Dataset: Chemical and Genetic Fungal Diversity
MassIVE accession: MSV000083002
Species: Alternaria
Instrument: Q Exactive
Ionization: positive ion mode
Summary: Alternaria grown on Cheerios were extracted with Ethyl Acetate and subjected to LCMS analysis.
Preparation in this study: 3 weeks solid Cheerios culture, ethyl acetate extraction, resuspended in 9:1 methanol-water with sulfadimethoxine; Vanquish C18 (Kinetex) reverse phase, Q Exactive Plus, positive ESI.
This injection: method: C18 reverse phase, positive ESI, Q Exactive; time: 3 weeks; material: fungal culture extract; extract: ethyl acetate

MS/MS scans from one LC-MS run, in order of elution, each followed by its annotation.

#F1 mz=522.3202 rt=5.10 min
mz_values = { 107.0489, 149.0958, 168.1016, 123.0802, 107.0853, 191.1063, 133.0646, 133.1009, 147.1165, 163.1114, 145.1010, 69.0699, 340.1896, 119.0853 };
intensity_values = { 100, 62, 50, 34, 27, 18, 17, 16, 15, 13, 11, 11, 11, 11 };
label = ["C7H7O+", "C10H13O+", "C9H14NO2+", "C8H11O+", "C8H11+", "C12H15O2+", "C9H9O+", "C10H13+", "C11H15+", "C11H15O+", "C11H13+", "C5H9+", "C21H26NO3+", "C9H11+"]
ID: Precursor ion composition C32H44NO5+; no structure assigned.

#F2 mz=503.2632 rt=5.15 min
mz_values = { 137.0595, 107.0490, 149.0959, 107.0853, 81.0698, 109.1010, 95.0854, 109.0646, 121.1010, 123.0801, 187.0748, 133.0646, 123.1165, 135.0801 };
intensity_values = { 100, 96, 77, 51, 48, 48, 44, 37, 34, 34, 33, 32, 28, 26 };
label = ["C8H9O2+", "C7H7O+", "C10H13O+", "C8H11+", "C6H9+", "C8H13+", "C7H11+", "C7H9O+", "", "C8H11O+", "C12H11O2+", "C9H9O+", "C9H15+", "C9H11O+"]
ID: Best ion formula, uncertain: C28H39O8+. Confidence 0.78.

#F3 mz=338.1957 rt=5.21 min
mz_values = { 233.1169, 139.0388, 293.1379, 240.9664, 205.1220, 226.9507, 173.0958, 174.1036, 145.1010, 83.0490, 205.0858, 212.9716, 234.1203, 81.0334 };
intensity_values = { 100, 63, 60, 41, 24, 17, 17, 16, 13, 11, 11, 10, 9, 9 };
label = ["C14H17O3+", "C7H7O3+", "C16H21O5+", "", "C13H17O2+", "", "C12H13O+", "C12H14O+•", "C11H13+", "C5H7O+", "C12H13O3+", "", "", "C5H5O+"]
ID: Composition C18H28NO5+; not identified further. Confidence 0.99.

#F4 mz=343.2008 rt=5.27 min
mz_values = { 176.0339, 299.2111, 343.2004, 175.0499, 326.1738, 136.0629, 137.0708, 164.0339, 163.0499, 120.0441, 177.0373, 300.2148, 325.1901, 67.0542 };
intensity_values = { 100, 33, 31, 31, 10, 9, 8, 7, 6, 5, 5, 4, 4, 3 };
label = ["C9H6NO3+", "C19H27N2O+", "C20H27N2O3+ precursor", "C9H7N2O2+", "C20H24NO3+", "", "C7H9N2O+", "C8H6NO3+", "C8H7N2O2+", "C7H6NO+", "", "", "", ""]
ID: Likely formula C20H26N2O3 ([M+H]+, ion C20H27N2O3+). Confidence 0.82.

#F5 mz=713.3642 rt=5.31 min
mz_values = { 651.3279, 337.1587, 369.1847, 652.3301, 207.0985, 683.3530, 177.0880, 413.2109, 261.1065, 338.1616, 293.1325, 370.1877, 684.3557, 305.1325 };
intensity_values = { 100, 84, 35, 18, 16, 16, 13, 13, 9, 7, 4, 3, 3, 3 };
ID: No confident match or formula.

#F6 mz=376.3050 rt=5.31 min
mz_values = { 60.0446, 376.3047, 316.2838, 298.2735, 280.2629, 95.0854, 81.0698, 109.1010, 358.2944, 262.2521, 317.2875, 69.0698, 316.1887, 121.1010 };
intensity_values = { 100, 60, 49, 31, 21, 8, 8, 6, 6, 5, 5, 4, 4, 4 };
label = ["C2H6NO+", "C20H42NO5+ precursor", "C18H38NO3+", "C18H36NO2+", "C18H34NO+", "C7H11+", "C6H9+", "C8H13+", "C20H40NO4+", "C18H32N+", "", "C5H9+", "", ""]
ID: Composition C20H42NO5+; not identified further. Confidence 1.00.

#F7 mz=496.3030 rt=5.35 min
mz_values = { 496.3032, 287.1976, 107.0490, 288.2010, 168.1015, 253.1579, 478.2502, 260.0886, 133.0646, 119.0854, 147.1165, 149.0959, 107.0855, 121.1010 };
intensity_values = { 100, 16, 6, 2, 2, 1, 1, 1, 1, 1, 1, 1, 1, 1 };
label = ["C28H43NNaO5+ precursor", "C17H28NaO2+", "C7H7O+", "", "C9H14NO2+", "C18H21O+", "", "C12H15NNaO4+", "C9H9O+", "C9H11+", "C11H15+", "C10H13O+", "C8H11+", ""]
ID: Composition C28H43NNaO5+; not identified further. Another ion of the same compound would help confirm this. Confidence 0.97.

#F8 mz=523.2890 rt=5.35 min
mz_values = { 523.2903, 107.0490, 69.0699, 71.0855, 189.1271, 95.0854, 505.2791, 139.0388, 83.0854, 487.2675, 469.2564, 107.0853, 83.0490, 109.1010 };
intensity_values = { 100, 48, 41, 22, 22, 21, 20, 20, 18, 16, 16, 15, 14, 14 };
label = ["C28H43O9+ precursor", "C7H7O+", "C5H9+", "C5H11+", "C13H17O+", "C7H11+", "C28H41O8+", "C7H7O3+", "C6H11+", "C28H39O7+", "C28H37O6+", "C8H11+", "C5H7O+", "C8H13+"]
ID: Composition C28H43O9+; not identified further. Confidence 0.96.

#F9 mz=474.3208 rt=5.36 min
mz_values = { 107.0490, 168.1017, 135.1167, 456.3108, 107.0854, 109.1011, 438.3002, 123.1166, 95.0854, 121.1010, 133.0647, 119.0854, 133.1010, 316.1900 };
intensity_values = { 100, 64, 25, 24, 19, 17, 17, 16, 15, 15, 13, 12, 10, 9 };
label = ["C7H7O+", "C9H14NO2+", "C10H15+", "C28H42NO4+", "C8H11+", "C8H13+", "C28H40NO3+", "C9H15+", "C7H11+", "", "C9H9O+", "C9H11+", "C10H13+", "C19H26NO3+"]
ID: Composition C28H44NO5+; not identified further. Confidence 0.99.

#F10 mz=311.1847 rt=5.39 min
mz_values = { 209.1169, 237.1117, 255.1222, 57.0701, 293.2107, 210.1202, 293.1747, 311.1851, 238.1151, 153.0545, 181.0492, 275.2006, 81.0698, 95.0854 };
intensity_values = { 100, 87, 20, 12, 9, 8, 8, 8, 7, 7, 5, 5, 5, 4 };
label = ["C12H17O3+", "C13H17O4+", "C13H19O5+", "C4H9+", "", "", "C17H25O4+", "C17H27O5+ precursor", "", "C8H9O3+", "C9H9O4+", "", "C6H9+", ""]
ID: Composition C17H27O5+; not identified further. Confidence 0.99.

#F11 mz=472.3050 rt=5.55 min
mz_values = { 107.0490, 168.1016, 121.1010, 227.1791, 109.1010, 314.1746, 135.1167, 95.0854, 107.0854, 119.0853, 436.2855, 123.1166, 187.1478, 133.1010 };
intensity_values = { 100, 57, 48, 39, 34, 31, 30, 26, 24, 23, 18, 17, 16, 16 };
label = ["C7H7O+", "C9H14NO2+", "", "C17H23+", "C8H13+", "C19H24NO3+", "C10H15+", "C7H11+", "C8H11+", "C9H11+", "C28H38NO3+", "C9H15+", "C14H19+", "C10H13+"]
ID: Composition C28H42NO5+; not identified further. Confidence 1.00.

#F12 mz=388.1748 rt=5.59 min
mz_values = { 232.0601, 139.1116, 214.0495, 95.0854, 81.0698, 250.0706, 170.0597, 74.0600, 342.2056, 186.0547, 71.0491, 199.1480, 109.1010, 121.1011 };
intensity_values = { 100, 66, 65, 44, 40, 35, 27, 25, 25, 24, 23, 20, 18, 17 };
label = ["C12H10NO4+", "C9H15O+", "C12H8NO3+", "C7H11+", "C6H9+", "C12H12NO5+", "C11H8NO+", "C3H8NO+", "", "C11H8NO2+", "C4H7O+", "C15H19+", "C8H13+", ""]
ID: Composition C21H26NO6+; not identified further. Confidence 0.98.

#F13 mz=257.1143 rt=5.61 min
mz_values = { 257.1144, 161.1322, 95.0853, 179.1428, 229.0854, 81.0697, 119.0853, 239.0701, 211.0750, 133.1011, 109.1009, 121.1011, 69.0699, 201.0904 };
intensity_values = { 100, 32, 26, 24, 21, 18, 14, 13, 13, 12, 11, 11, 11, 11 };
label = ["C14H18NaO3+ precursor", "C12H17+", "C7H11+", "", "", "C6H9+", "C9H11+", "", "", "C10H13+", "C8H13+", "", "C5H9+", "C13H13O2+"]
ID: Composition C14H18NaO3+; not identified further. Another ion of the same compound would help confirm this. Confidence 0.98.

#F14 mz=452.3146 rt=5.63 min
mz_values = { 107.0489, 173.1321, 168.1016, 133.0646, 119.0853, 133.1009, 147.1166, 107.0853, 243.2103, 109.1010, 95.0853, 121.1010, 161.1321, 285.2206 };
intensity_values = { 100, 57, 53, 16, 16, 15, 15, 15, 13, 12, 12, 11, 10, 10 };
label = ["C7H7O+", "C13H17+", "C9H14NO2+", "C9H9O+", "C9H11+", "C10H13+", "C11H15+", "C8H11+", "C18H27+", "C8H13+", "C7H11+", "", "C12H17+", "C20H29O+"]
ID: Likely formula C29H41NO3 ([M+H]+, ion C29H42NO3+). Confidence 0.92.
Structure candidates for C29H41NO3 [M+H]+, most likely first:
  CCC=CCC=CCC=CCC=CCC=CCCCC(=O)NC(CO)Cc1ccc(O)cc1 (in silico): 0.11
  other: 0.89

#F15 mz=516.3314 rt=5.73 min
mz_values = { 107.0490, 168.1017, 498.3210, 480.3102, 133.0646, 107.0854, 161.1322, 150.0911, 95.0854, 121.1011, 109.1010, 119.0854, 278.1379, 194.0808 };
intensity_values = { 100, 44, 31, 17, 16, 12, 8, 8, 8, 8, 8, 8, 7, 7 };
label = ["C7H7O+", "C9H14NO2+", "C30H44NO5+", "C30H42NO4+", "C9H9O+", "C8H11+", "C12H17+", "C9H12NO+", "C7H11+", "", "C8H13+", "C9H11+", "C15H20NO4+", "C10H12NO3+"]
ID: Composition C30H46NO6+; not identified further. Confidence 0.93.

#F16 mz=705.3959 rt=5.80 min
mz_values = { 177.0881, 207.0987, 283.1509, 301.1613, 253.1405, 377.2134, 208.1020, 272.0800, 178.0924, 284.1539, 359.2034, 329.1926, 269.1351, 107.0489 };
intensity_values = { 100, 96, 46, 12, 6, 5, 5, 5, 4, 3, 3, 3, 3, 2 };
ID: No annotation.

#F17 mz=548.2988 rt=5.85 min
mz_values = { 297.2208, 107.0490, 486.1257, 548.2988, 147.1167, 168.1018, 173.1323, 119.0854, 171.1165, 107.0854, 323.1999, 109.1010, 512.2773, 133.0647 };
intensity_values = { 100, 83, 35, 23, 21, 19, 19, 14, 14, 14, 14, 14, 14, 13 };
label = ["C21H29O+", "C7H7O+", "", "C33H42NO6+ precursor", "C11H15+", "C9H14NO2+", "C13H17+", "C9H11+", "C13H15+", "C8H11+", "C22H27O2+", "C8H13+", "C33H38NO4+", "C9H9O+"]
ID: Likely formula C33H41NO6 ([M+H]+, ion C33H42NO6+). Confidence 0.91.

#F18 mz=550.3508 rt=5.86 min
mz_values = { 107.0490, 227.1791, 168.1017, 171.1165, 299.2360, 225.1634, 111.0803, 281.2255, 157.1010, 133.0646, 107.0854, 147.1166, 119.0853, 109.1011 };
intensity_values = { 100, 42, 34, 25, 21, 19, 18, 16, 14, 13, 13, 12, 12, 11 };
label = ["C7H7O+", "C17H23+", "C9H14NO2+", "C13H15+", "C21H31O+", "C17H21+", "C7H11O+", "C21H29+", "C12H13+", "C9H9O+", "C8H11+", "C11H15+", "C9H11+", "C8H13+"]
ID: Level 4: C34H48NO5+.

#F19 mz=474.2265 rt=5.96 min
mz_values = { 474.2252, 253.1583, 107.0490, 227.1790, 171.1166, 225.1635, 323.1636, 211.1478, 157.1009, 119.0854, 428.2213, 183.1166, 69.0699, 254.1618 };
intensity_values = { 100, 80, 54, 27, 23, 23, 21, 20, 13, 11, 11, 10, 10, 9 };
label = ["C29H32NO5+ precursor", "C18H21O+", "C7H7O+", "C17H23+", "C13H15+", "C17H21+", "C21H23O3+", "C16H19+", "C12H13+", "C9H11+", "C28H30NO3+", "C14H15+", "C5H9+", ""]
ID: Best ion formula, uncertain: C29H32NO5+. Confidence 0.82.

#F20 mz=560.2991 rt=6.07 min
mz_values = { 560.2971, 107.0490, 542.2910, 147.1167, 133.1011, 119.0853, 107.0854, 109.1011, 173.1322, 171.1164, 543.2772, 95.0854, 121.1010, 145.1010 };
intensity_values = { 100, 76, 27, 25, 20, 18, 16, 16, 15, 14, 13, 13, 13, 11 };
label = ["C34H42NO6+ precursor", "C7H7O+", "C34H40NO5+", "C11H15+", "C10H13+", "C9H11+", "C8H11+", "C8H13+", "C13H17+", "C13H15+", "", "C7H11+", "", "C11H13+"]
ID: Best ion formula, uncertain: C34H42NO6+. Confidence 0.61.
